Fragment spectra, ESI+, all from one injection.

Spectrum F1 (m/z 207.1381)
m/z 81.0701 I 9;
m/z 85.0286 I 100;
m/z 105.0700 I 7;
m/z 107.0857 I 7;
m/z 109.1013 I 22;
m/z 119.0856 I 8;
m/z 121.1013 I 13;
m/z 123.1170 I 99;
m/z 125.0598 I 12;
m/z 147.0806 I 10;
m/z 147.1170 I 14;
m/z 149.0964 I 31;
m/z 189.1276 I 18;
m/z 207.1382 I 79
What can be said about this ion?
Ion formula C13H19O2+; adduct and structure open. It comes off at 137 s.

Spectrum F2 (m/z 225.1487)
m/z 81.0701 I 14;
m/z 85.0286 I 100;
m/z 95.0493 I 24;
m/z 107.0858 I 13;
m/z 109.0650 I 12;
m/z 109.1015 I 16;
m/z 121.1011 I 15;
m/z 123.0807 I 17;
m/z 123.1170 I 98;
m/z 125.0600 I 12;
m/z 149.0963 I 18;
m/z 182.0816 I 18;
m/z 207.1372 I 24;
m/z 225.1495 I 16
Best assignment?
Ion formula C13H21O3+; adduct and structure open. It comes off at 137 s.

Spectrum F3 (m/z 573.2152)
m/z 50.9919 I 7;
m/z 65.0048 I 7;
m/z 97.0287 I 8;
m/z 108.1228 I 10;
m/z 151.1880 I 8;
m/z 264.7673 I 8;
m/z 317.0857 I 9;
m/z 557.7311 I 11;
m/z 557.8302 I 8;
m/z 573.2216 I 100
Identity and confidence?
No annotation. It comes off at 139 s.

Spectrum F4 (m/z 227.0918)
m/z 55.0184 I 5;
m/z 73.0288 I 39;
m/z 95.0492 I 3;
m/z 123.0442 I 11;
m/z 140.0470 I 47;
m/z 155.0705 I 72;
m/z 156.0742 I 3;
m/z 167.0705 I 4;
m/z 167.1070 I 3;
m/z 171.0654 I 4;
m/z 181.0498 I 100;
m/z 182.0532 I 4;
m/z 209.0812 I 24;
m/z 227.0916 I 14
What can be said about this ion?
Fragment formulas: 209.0812 C11H13O4+, 181.0498 C9H9O4+, 155.0705 C8H11O3+, 123.0442 C7H7O2+, 73.0288 C3H5O2+, 55.0184 C3H3O+. Ion formula C11H15O5+; adduct and structure open. It comes off at 139 s.

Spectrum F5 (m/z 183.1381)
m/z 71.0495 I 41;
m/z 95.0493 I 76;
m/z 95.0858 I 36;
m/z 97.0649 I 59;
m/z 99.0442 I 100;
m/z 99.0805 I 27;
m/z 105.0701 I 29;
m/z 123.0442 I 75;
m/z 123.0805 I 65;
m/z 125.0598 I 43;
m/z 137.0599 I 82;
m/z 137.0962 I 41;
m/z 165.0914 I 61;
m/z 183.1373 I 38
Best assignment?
Ion formula C11H19O2+; adduct and structure open. It comes off at 141 s.

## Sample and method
Sample origin: Homo sapiens
MS platform: Q Exactive
Run details: material: feces; extract: 90% methanol; method: C18 RP-UHPLC Q Exactive positive; swab type: S2
Study: Mass Spectrometric Assessment of Swabs Used for Sample Collection
Repository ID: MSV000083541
